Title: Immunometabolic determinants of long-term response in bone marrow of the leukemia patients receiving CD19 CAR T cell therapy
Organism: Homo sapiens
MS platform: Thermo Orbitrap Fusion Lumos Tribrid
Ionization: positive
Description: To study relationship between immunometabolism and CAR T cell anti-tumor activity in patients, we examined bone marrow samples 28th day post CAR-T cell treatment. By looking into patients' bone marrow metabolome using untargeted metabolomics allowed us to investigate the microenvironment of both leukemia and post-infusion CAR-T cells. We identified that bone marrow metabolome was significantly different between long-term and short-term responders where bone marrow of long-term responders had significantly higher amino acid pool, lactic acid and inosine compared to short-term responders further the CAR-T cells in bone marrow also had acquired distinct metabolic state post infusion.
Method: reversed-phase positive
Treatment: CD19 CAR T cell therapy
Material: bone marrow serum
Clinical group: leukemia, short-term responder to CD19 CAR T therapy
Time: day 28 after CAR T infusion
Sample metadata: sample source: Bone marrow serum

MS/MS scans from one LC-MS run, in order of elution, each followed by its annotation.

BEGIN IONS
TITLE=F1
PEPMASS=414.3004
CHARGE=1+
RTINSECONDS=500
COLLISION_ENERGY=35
76.0392 100 C2H6NO2+
201.1636 77 C15H21+
414.2998 76 precursor
215.1792 65 C16H23+ loss of C10H17NO3
158.0810 64 C7H12NO3+
161.1323 62 C12H17+
107.0854 55 C8H11+
133.1010 54 C10H13+
135.1167 52 C10H15+
147.1167 51 C11H15+
81.0697 50 C6H9+
175.1480 49 C13H19+
95.0854 49 C7H11+
121.1010 44 C9H13+
149.1323 44 C11H17+
109.1010 42 C8H13+
159.1166 40 C12H15+
93.0697 38 C7H9+
END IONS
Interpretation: Composition C26H40NO3+; not identified further. Likely class: Steroids and steroid derivatives. Estimated probability 1.00.

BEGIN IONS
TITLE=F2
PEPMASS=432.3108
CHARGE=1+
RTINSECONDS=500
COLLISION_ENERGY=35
76.0390 100 C2H6NO2+
414.2995 62 C26H40NO3+ loss of H2O
161.1320 47 C12H17+
95.0852 46 C7H11+
158.0806 43 C7H12NO3+ (*C(C)CCC(=O)NCC(=O)O)
119.0851 39 C9H11+
201.1634 36 C15H21+
175.1476 35 C13H19+
81.0695 35 C6H9+
135.1164 34 C10H15+
107.0851 33 C8H11+
339.2673 31 C24H35O+ loss of C2H7NO3
121.1007 31 C9H13+
133.1008 30 C10H13+
159.1163 30 C12H15+
147.1165 28 C11H15+
149.1322 27 C11H17+
177.1270 25 C12H17O+
END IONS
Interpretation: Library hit: Glycoursodeoxycholic acid; C26H43NO5; [M+H-H2O]+; C1CC2(C)C(CC1O)CC(O)C1C2CCC2(C)C(C(C)CCC(=O)NCC(=O)O)CCC12. Isomers are not excluded.

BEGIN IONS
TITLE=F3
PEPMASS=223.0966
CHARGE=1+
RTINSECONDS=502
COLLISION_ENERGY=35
181.0857 100 C10H13O3+ loss of C2H2O
139.0388 22 C7H7O3+ loss of C5H8O
43.0177 19 C2H3O+ loss of C10H12O3
71.0489 16 C4H7O+ loss of C8H8O3
43.0540 15 C3H7+ loss of C9H8O4
73.0282 13 C3H5O2+ loss of C9H10O2
45.0333 11 C2H5O+ loss of C10H10O3
153.0544 11 C8H9O3+ loss of C4H6O
67.0540 10 C5H7+ loss of C7H8O4
95.0852 10 C7H11+ loss of C5H4O4
163.0750 10 C10H11O2+ loss of C2H4O2
79.0539 8 C6H7+ loss of C6H8O4
121.0281 8 C7H5O2+ loss of C5H10O2
91.0541 8 C7H7+ loss of C5H8O4
93.0696 8 C7H9+ loss of C5H6O4
135.0802 7 C9H11O+ loss of C3H4O3
55.0540 6 C4H7+ loss of C8H8O4
65.0383 6 C5H5+ loss of C7H10O4
END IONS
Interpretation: Composition C12H15O4+; not identified further. Estimated probability 0.99.

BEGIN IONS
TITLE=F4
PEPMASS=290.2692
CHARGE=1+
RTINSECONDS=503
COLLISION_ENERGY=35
88.0754 100 C4H10NO+
290.2686 74 precursor
242.2474 43 C15H32NO+ loss of CH4O2
56.0492 33 C3H6N+
74.0597 31 C3H8NO+
57.0696 27 C4H9+
122.0808 24 C4H12NO3+ loss of C12H24
118.0859 22 C5H12NO2+ loss of C11H24O
58.0649 18 C3H8N+
71.0852 9 C5H11+
60.0442 6 C2H6NO+
86.0597 5 C4H8NO+
75.0258 5
109.0645 3
169.0854 3
85.1009 3
104.0702 3
55.0540 2
END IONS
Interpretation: Composition C16H36NO3+; not identified further. Estimated probability 0.99.

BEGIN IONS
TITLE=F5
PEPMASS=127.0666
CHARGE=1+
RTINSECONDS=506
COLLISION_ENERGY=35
80.0491 100 C5H6N+ loss of CH2FN
53.0383 92 C4H5+ loss of C2H3FN2
127.0661 63 precursor
100.0553 30 C5H7FN+ loss of HCN
43.0177 17
101.0193 13
85.0319 9
107.0288 8
112.0428 8
73.0445 7 C4H6F+ loss of C2H2N2
81.0695 6
83.0288 6 C5H4F+ loss of CH4N2
57.0133 5 C3H2F+ loss of C3H6N2
81.0132 4 C5H2F+ loss of CH6N2
79.0541 3
41.0385 3
125.0506 3
70.0366 3
END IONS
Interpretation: Precursor ion composition C6H8FN2+; no structure assigned.

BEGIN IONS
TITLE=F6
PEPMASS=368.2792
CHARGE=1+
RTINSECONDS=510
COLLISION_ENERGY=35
85.0280 100 C4H5O2+
368.2786 15 precursor
60.0805 11 C3H10N+
81.0695 5 C6H9+
144.1014 4
95.0851 4
189.1632 4
67.0539 3
69.0695 3
109.1007 3
55.0539 2
123.1163 2
END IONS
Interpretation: Composition C21H38NO4+; not identified further. Estimated probability 1.00.

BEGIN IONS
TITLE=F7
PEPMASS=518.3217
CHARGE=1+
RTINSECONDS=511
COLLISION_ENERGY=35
104.1066 100 C5H14NO+
86.0961 16 C5H12N+
146.9814 16 C2H5NaO4P+
459.2471 15 C21H41NaO7P+ loss of C3H9N
518.3206 14 precursor
313.2732 10 C19H37O3+
END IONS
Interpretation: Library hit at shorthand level: LPC 16:0 | C24H50NO7P | [M+Na]+. Branching and the place of the chain on the backbone are not determined.

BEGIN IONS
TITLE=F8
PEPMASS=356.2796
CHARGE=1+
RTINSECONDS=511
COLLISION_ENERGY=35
85.0281 100 C4H5O2+
356.2787 11 precursor
60.0805 9 C3H10N+
97.1008 3
144.1015 3
69.0696 3
55.0540 3
253.1041 3
83.0852 2
END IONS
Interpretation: CAR 13:1, C20H37NO4, [M+H]+; acylcarnitine by its class-specific fragments. Double-bond position and branching are not determined.

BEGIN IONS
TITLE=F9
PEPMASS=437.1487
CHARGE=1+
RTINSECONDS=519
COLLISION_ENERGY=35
207.0911 100 C14H11N2+
235.0974 63 C14H11N4+ (*Cc1ccc(-c2ccccc2-c2nn[nH]n2)cc1)
180.0803 33 C13H10N+
190.0647 28 C14H8N+
206.0834 17 C14H10N2+•
178.0773 9
203.0577 9 C8H12ClN2O2+ (*n1c(CCCC)nc(Cl)c1C(=O)O)
153.0695 8 C12H9+
192.0677 7
191.0723 4
205.0756 3 C14H9N2+
140.0491 2 C10H6N+
208.0944 2
END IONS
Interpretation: [M+H]+ of Losartan carboxylic acid (C22H21ClN6O2); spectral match. CCCCc1nc(Cl)c(C(=O)O)n1Cc1ccc(-c2ccccc2-c2nn[nH]n2)cc1 Isomers are not excluded.

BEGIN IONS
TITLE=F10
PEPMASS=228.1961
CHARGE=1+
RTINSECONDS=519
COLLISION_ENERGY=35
95.0853 100 C7H11+ loss of C6H15NO2
67.0540 60 C5H7+ loss of C8H19NO2
81.0696 56 C6H9+ loss of C7H17NO2
55.0540 47 C4H7+ loss of C9H19NO2
109.1009 44 C8H13+ loss of C5H13NO2
83.0853 29 C6H11+ loss of C7H15NO2
69.0696 21 C5H9+ loss of C8H17NO2
97.1009 16 C7H13+ loss of C6H13NO2
175.1480 12 C13H19+ loss of 2 H2O + NH3
93.0696 11 C7H9+ loss of C6H17NO2
55.9342 9
79.0540 8 C6H7+ loss of C7H19NO2
133.1009 7 C10H13+ loss of C3H13NO2
119.0853 7 C9H11+ loss of C4H15NO2
114.9712 6
57.0697 6 C4H9+ loss of C9H17NO2
97.0645 6 C6H9O+ loss of C7H17NO
91.0540 6 C7H7+ loss of C6H19NO2
END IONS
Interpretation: Composition C13H26NO2+; not identified further. Estimated probability 1.00.

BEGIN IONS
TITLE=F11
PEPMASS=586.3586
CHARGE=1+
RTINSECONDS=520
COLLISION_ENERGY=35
357.2784 100 C24H37O2+
141.0177 13 C6H5O4+
339.2676 7
161.1319 7 C12H17+
275.2000 6 C18H27O2+
135.1163 6 C10H15+
175.1476 6 C13H19+
215.1790 6 C16H23+
81.0695 6 C6H9+
201.1632 6 C15H21+
247.1689 6 C16H23O2+
149.1321 5 C11H17+
195.1374 5 C12H19O2+
147.1165 5 C11H15+
95.0852 4 C7H11+
133.1007 4 C10H13+
189.1634 4
121.1007 4
END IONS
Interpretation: Likely formula C30H48O10 ([M+NH4]+, ion C30H52NO10+). Estimated probability 0.98.
Possible structures for C30H48O10 [M+NH4]+ (probability): CC(CCC(=O)O)C1CCC2C3C(O)CC4CC(OC5OC(C(=O)O)C(O)C(O)C5O)CCC4(C)C3CCC12C, p=14%; chenodeoxycholoyl-24-O-(beta-glucuronate), CC(CCC(=O)OC1OC(C(=O)O)C(O)C(O)C1O)C1CCC2C3C(O)CC4CC(O)CCC4(C)C3CCC12C, p=11%; hyodeoxycholate 6-O-(beta-glucuronate), CC(CCC(=O)O)C1CCC2C3CC(OC4OC(C(=O)O)C(O)C(O)C4O)C4CC(O)CCC4(C)C3CCC12C, p=6%; deoxycholic acid 3-glucuronide, CC(CCC(=O)O)C1CCC2C3CCC4CC(OC5OC(C(=O)O)C(O)C(O)C5O)CCC4(C)C3CC(O)C12C, p=5%; none of these, p=64%

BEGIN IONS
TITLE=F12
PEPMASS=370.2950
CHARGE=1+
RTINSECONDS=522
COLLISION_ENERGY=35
85.0281 100 C4H5O2+
370.2943 11 precursor
60.0805 10 C3H10N+
144.1015 3
121.1009 3
97.0644 3
95.0852 2
81.0696 2
END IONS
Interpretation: [M+H]+ of CAR 14:1, C21H39NO4 (rule-based lipid annotation). Double-bond position and branching are not determined.

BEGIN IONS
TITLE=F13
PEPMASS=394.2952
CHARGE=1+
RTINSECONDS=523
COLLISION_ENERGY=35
85.0281 100 C4H5O2+
394.2943 18 precursor
60.0805 16 C3H10N+
93.0696 12 C7H9+
81.0696 10 C6H9+
107.0851 9 C8H11+
121.1008 8 C9H13+
144.1015 8 C7H14NO2+
67.0540 8 C5H7+
95.0852 6 C7H11+
79.0539 6 C6H7+
69.0696 5 C5H9+
55.0540 4
135.1165 3
109.1009 3
91.0539 3
191.1793 3
131.0850 3
END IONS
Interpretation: Composition C23H40NO4+; not identified further. Estimated probability 1.00.

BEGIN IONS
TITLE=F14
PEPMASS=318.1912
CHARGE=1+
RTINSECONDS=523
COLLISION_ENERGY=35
97.0645 100 C6H9O+
99.0437 68 C5H7O2+
95.0852 53 C7H11+
57.0696 50 C4H9+
113.0593 50 C6H9O2+
71.0853 39 C5H11+
123.0800 36 C8H11O+ loss of C7H17NO5
101.0593 35 C5H9O2+
115.0749 34 C6H11O2+
109.1008 32 C8H13+
55.0540 30 C4H7+
86.0961 28
109.0646 28 C7H9O+
59.0489 27 C3H7O+
81.0697 27 C6H9+
85.1011 24 C6H13+
67.0541 24 C5H7+
184.0728 22 C9H12O4+•
END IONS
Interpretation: Composition C15H28NO6+; not identified further. Estimated probability 0.98.

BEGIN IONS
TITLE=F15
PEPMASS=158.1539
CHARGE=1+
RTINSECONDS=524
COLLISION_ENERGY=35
46.0285 100 CH4NO+ loss of C8H16
57.0696 78 C4H9+ loss of C5H11NO
158.1534 76 precursor
102.0909 73 C5H12NO+ loss of C4H8
41.0384 43 C3H5+ loss of C6H15NO
75.9351 18
93.9456 7
76.9326 6
116.9615 5
55.9341 4
74.9371 2
74.0597 2
END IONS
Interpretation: Likely formula C9H19NO ([M+H]+, ion C9H20NO+). Estimated probability 0.98.

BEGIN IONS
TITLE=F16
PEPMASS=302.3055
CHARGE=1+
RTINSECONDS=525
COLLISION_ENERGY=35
302.3048 100 precursor
88.0754 56
70.0648 42
106.0859 41
57.0696 22 C4H9+
99.0438 18
97.0645 17 C6H9O+
102.0910 16
123.0799 15
71.0852 15 C5H11+
113.0592 12
109.0644 10
69.0696 9 C5H9+
130.0496 9
109.1011 9 C8H13+ loss of C10H27NO2
180.1015 9
107.0853 8 C8H11+ loss of C10H29NO2
115.0748 8 C6H11O2+ loss of C12H29N
END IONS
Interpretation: Composition C18H40NO2+; not identified further. Estimated probability 1.00.

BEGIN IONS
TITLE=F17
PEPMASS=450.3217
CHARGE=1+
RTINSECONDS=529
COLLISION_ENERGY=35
414.2995 100 C26H40NO3+ loss of 2 H2O
76.0389 66 C2H6NO2+
201.1631 50 C15H21+
158.0806 41 C7H12NO3+ (*C(C)CCC(=O)NCC(=O)O)
339.2674 38 C24H35O+ loss of C2H9NO4
215.1788 36 C16H23+
175.1476 33 C13H19+
161.1319 32 C12H17+
107.0851 29 C8H11+
147.1163 27 C11H15+
133.1007 26 C10H13+
149.1320 25 C11H17+
95.0851 24 C7H11+
321.2571 23 C24H33+ loss of C2H11NO5
159.1163 23 C12H15+
121.1007 23 C9H13+
81.0695 23 C6H9+
135.1163 23 C10H15+
END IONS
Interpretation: Glycoursodeoxycholic acid, C26H43NO5, [M+H]+, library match (level 2). SMILES CC(CCC(=O)NCC(=O)O)C1CCC2C3C(O)CC4CC(O)CCC4(C)C3CCC12C Regioisomers cannot be ruled out by MS2.

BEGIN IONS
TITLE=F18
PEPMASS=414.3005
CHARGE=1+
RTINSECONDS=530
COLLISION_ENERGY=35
76.0390 100 C2H6NO2+
81.0695 49 C6H9+
202.1667 46
107.0851 45 C8H11+
158.0807 45 C7H12NO3+
216.1823 45
95.0851 45 C7H11+
109.1008 37 C8H13+
93.0695 36 C7H9+
161.1320 36 C12H17+
121.1007 35 C9H13+
119.0851 35 C9H11+
133.1007 35 C10H13+
135.1164 35 C10H15+
201.1633 35 C15H21+
340.2709 34
147.1164 33 C11H15+
175.1477 30 C13H19+
END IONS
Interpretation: Composition C26H40NO3+; not identified further. May be an in-source fragment. Estimated probability 0.99.

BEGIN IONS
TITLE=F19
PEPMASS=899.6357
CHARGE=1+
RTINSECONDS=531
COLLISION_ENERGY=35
414.2996 100 C26H40NO3+
432.3100 47 C26H42NO4+
339.2673 13 C24H35O+
321.2567 9 C24H33+
450.3204 6 C26H44NO5+
201.1631 6 C15H21+
76.0389 6 C2H6NO2+
158.0808 5 C7H12NO3+
161.1320 5 C12H17+
175.1479 4 C13H19+
215.1790 4
147.1163 3
120.0802 3
177.1269 3
243.2104 3
104.1066 2
107.0851 2
81.0697 2
END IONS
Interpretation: Composition C52H87N2O10+; not identified further. Estimated probability 1.00.

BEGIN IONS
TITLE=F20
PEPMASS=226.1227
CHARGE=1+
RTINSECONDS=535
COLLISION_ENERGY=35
91.0539 100 C7H7+ loss of C8H9NO
117.9793 13
116.9715 7
99.9688 5
98.9610 5
70.0397 4
58.9424 2
END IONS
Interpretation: Composition C15H16NO+; not identified further. Estimated probability 0.93.

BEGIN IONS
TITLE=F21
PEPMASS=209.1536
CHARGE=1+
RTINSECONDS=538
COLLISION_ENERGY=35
209.1533 100 precursor
57.0696 86 C4H9+ loss of C9H12O2
55.0540 28 C4H7+ loss of C9H14O2
69.0696 21 C5H9+ loss of C8H12O2
84.9594 20
41.0384 19 C3H5+ loss of C10H16O2
43.0177 19 C2H3O+ loss of C11H18O
68.9968 17 C3HO2+ loss of C10H20
107.0852 15 C8H11+ loss of C5H10O2
105.0695 14 C8H9+ loss of C5H12O2
79.0539 14 C6H7+ loss of C7H14O2
151.0751 13 C9H11O2+ loss of C4H10
193.1220 12 C12H17O2+ loss of CH4
83.0489 12 C5H7O+ loss of C8H14O
93.0696 12 C7H9+ loss of C6H12O2
81.0696 10 C6H9+ loss of C7H12O2
91.0540 9 C7H7+ loss of C6H14O2
95.0852 9 C7H11+ loss of C6H10O2
END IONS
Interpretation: Composition C13H21O2+; not identified further. Estimated probability 0.99.

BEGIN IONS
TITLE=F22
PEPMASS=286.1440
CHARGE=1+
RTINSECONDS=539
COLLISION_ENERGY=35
201.0541 100 C12H9O3+ (*C(=O)C=CC=Cc1ccc2c(c1)OCO2)
135.0436 68 C8H7O2+ loss of C9H13NO
115.0538 56 C9H7+ loss of C8H13NO3
143.0488 39 C10H7O+ loss of C7H13NO2
286.1432 30 precursor
171.0436 20 C11H7O2+ loss of C6H13NO
112.0753 17 C6H10NO+ (*C(=O)N1CCCCC1)
69.0696 15 C5H9+
173.0592 10 C11H9O2+ (*C=CC=Cc1ccc2c(c1)OCO2)
84.0805 8 C5H10N+ tetrahydropyridinium (piperidine type)
86.0961 7 C5H12N+ (*N1CCCCC1)
159.0436 7 C10H7O2+ loss of C7H13NO
151.0988 5
117.0695 3 C9H9+ loss of C8H11NO3
END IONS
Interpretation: Level 2: Piperine | C17H19NO3 | [M+H]+ | C1CCCCN1C(=O)C=CC=Cc1ccc2c(c1)OCO2 No standard was run, so an isomer is possible.

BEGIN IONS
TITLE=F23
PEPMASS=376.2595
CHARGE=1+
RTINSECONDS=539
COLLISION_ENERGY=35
376.2588 100 precursor
57.0698 80 C4H9+
209.1282 29 C11H17N2O2+ loss of C10H17NO
302.1860 20 C17H24N3O2+ loss of C4H10O
293.1858 11 C16H25N2O3+ loss of C5H9N
218.1286 11 C12H16N3O+ loss of C9H18O2
292.2018 10 C16H26N3O2+ loss of C5H8O
126.0548 10 C6H8NO2+
275.1751 10 C16H23N2O2+ loss of C5H11NO
125.0708 8 C6H9N2O+
208.1443 5 C11H18N3O+ loss of C10H16O2
219.1126 4 C12H15N2O2+ loss of C9H19NO
210.1122 3
191.1176 2
358.2486 2
END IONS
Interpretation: Composition C21H34N3O3+; not identified further. Estimated probability 0.97.

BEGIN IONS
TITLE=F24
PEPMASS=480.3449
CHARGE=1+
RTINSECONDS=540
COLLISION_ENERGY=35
104.1069 100 C5H14NO+
86.0963 58 C5H12N+
184.0733 47 C5H15NO4P+
124.9997 42 C2H6O4P+
480.3442 34 precursor
181.0260 21 C5H10O5P+
240.0996 14 C8H19NO5P+
60.0807 8 C3H10N+
71.0728 4
98.9840 2
END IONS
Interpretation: Composition C24H51NO6P+; not identified further. Likely class: Glycerophospholipids. Estimated probability 1.00.

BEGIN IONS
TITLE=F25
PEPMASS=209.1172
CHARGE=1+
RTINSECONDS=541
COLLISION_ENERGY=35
57.0698 100 C4H9+ loss of C8H8O3
41.0386 68 C3H5+ loss of C9H12O3
209.1170 66 precursor
135.0439 66 C8H7O2+ loss of C4H10O
139.0388 59 C7H7O3+ loss of C5H10
153.0545 56 C8H9O3+ loss of C4H8
65.0385 37 C5H5+ loss of C7H12O3
43.0178 35 C2H3O+ loss of C10H14O2
121.0283 21 C7H5O2+ loss of C5H12O
55.0542 19 C4H7+ loss of C8H10O3
93.0334 16 C6H5O+ loss of C6H12O2
79.0541 14 C6H7+ loss of C6H10O3
83.0490 14 C5H7O+ loss of C7H10O2
69.0698 11 C5H9+ loss of C7H8O3
93.0698 10 C7H9+ loss of C5H8O3
81.0698 9 C6H9+ loss of C6H8O3
95.0490 9 C6H7O+ loss of C6H10O2
84.9596 8
END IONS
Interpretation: Composition C12H17O3+; not identified further. Estimated probability 0.99.

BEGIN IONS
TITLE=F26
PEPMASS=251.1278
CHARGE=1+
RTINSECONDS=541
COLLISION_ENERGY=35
209.1169 100 C12H17O3+ loss of C2H2O
153.0545 41 C8H9O3+ loss of C6H10O
139.0388 40 C7H7O3+ loss of C7H12O
135.0439 34 C8H7O2+ loss of C6H12O2
57.0698 24 C4H9+ loss of C10H10O4
98.9840 21
121.0282 9 C7H5O2+ loss of C7H14O2
123.0803 4 C8H11O+ loss of C6H8O3
81.0698 4
79.0541 4
65.0385 3
55.0542 3
93.0334 3
69.0697 3
93.0698 3
119.0853 3
83.0490 2
111.0439 2
END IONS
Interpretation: Likely formula C14H18O4 ([M+H]+, ion C14H19O4+). Estimated probability 0.75.

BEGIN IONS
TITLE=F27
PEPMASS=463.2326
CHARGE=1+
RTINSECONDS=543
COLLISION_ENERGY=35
191.1062 100 C12H15O2+
205.1218 76 C13H17O2+
287.2001 70 C19H27O2+ loss of C6H8O6
141.0178 64 C6H5O4+
217.1218 32 C14H17O2+
85.0281 18 C4H5O2+
165.0905 14 C10H13O2+
245.1531 14 C16H21O2+
224.0626 13
95.0124 11 C5H3O2+
113.0229 11 C5H5O3+
149.0593 11 C9H9O2+
163.0749 9 C10H11O2+
231.1375 6 C15H19O2+
159.0283 6 C6H7O5+
131.0334 5 C5H7O4+
203.1061 5 C13H15O2+
73.0281 4 C3H5O2+
END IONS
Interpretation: Composition C25H35O8+; not identified further. Estimated probability 0.98.

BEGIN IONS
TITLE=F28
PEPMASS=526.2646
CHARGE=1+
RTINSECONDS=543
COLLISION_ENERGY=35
287.2003 100 C19H27O2+
191.1062 53 C12H15O2+
205.1218 52 C13H17O2+
463.2323 37 C25H35O8+ loss of CH5NO2
141.0178 36 C6H5O4+
245.1533 25 C16H21O2+
184.0729 18 C9H12O4+•
217.1219 13 C14H17O2+
104.1066 13
113.0229 10 C5H5O3+
85.0281 9 C4H5O2+
163.0747 6 C10H11O2+
165.0905 6 C10H13O2+
185.0768 5
86.0961 5
159.0284 5 C6H7O5+
149.0593 5 C9H9O2+
231.1378 4 C15H19O2+
END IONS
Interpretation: Ion formula probably C26H40NO10+. Likely class: Prenol lipids. Estimated probability 0.88.

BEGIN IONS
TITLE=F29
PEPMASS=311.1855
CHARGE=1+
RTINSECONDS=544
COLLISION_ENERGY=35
209.1166 100 C12H17O3+ loss of C5H10O2
237.1116 57 C13H17O4+ loss of C4H10O
57.0696 50 C4H9+
111.0437 31 C6H7O2+
153.0543 27 C8H9O3+ loss of C9H18O2
123.0801 15 C8H11O+ loss of C9H16O4
255.1222 15 C13H19O5+ loss of C4H8
125.0592 14 C7H9O2+ loss of C10H18O3
97.0644 12 C6H9O+
95.0851 11 C7H11+
83.0488 11 C5H7O+
191.1062 10 C12H15O2+ loss of C5H12O3
181.1221 9 C11H17O2+ loss of C6H10O3
149.0958 9 C10H13O+ loss of C7H14O4
93.0696 8 C7H9+
109.1007 7 C8H13+
81.0697 7 C6H9+
135.0436 7 C8H7O2+ loss of C9H20O3
END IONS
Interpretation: Likely formula C17H26O5 ([M+H]+, ion C17H27O5+). Estimated probability 0.86.
